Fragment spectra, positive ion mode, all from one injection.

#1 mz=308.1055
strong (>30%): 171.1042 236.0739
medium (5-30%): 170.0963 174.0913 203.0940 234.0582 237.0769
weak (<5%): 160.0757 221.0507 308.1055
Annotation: C14H18N3O3S+; most likely C14H17N3O3S as [M+H]+. No structure assigned. Likely class: Naphthalenes. Observed at 16.9 min.
Candidates for C14H17N3O3S [M+H]+, with the chance of each: 0.13 CC(=O)NNS(=O)(=O)c1cccc2c(N(C)C)cccc12 (in silico); 0.04 CN(C)c1cccc2c(S(=O)(=O)NCC(N)=O)cccc12; 0.83 none of these
Peak assignments: 170.0963: C12H12N+ loss of C2H6N2O3S; 174.0913: C11H12NO+ loss of C3H6N2O2S; 203.0940: C12H13NO2+•; 234.0582: C12H12NO2S+ loss of C2H6N2O; 236.0739: C12H14NO2S+ loss of C2H4N2O; 308.1055: C14H18N3O3S+ precursor

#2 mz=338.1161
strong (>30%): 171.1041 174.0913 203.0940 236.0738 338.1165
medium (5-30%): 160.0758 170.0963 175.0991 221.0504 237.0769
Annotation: C15H20N3O4S+; most likely C15H19N3O4S as [M+H]+. No structure assigned. Likely class: Naphthalenes. Observed at 16.9 min.
Candidates for C15H19N3O4S [M+H]+, with the chance of each: 0.15 DansylAla, CN(C)c1cccc2c(S(=O)(=O)NCC(N)C(=O)O)cccc12; 0.13 CCOC(=O)NNS(=O)(=O)c1cccc2c(N(C)C)cccc12 (in silico); 0.03 CC(NNS(=O)(=O)c1cccc2c(N(C)C)cccc12)C(=O)O; 0.69 none of these
Peak assignments: 160.0758: C10H10NO+ loss of C5H10N2O3S; 170.0963: C12H12N+ loss of C3H8N2O4S; 174.0913: C11H12NO+ loss of C4H8N2O3S; 203.0940: C12H13NO2+•; 236.0738: C12H14NO2S+ loss of C3H6N2O2; 338.1165: C15H20N3O4S+ precursor

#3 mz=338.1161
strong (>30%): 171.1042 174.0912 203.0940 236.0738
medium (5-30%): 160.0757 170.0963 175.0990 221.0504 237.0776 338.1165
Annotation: C15H20N3O4S+; most likely C15H19N3O4S as [M+H]+. No structure assigned. Observed at 16.9 min.
Candidates for C15H19N3O4S [M+H]+, with the chance of each: 0.15 DansylAla, CN(C)c1cccc2c(S(=O)(=O)NCC(N)C(=O)O)cccc12; 0.13 CCOC(=O)NNS(=O)(=O)c1cccc2c(N(C)C)cccc12 (in silico); 0.03 CC(NNS(=O)(=O)c1cccc2c(N(C)C)cccc12)C(=O)O; 0.69 none of these
Peak assignments: 160.0757: C10H10NO+ loss of C5H10N2O3S; 170.0963: C12H12N+ loss of C3H8N2O4S; 174.0912: C11H12NO+ loss of C4H8N2O3S; 203.0940: C12H13NO2+•; 236.0738: C12H14NO2S+ loss of C3H6N2O2; 338.1165: C15H20N3O4S+ precursor

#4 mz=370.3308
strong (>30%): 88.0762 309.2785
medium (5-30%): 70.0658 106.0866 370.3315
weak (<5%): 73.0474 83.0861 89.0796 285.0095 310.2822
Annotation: [M+H]+ of C22H43NO3. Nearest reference: FA 18:1 amide of diethanolamine; the fit is partial. (N-acyl amide). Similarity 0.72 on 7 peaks. Observed at 17.0 min.
Peak assignments: 70.0658: C4H8N+; 88.0762: C4H10NO+; 106.0866: C4H12NO2+; 309.2785: C20H37O2+ loss of C2H7NO; 370.3315: C22H44NO3+ precursor

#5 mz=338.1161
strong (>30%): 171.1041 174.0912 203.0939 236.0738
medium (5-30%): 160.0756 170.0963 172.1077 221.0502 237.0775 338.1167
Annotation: C15H20N3O4S+; most likely C15H19N3O4S as [M+H]+. No structure assigned. Likely class: Naphthalenes. Observed at 17.0 min.
Candidates for C15H19N3O4S [M+H]+, with the chance of each: 0.15 DansylAla, CN(C)c1cccc2c(S(=O)(=O)NCC(N)C(=O)O)cccc12; 0.13 CCOC(=O)NNS(=O)(=O)c1cccc2c(N(C)C)cccc12 (in silico); 0.03 CC(NNS(=O)(=O)c1cccc2c(N(C)C)cccc12)C(=O)O; 0.69 none of these
Peak assignments: 160.0756: C10H10NO+ loss of C5H10N2O3S; 170.0963: C12H12N+ loss of C3H8N2O4S; 174.0912: C11H12NO+ loss of C4H8N2O3S; 203.0939: C12H13NO2+•; 236.0738: C12H14NO2S+ loss of C3H6N2O2; 338.1167: C15H20N3O4S+ precursor

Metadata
Source given for the study: environmental samples
Method: carbonyl derivatization
Project: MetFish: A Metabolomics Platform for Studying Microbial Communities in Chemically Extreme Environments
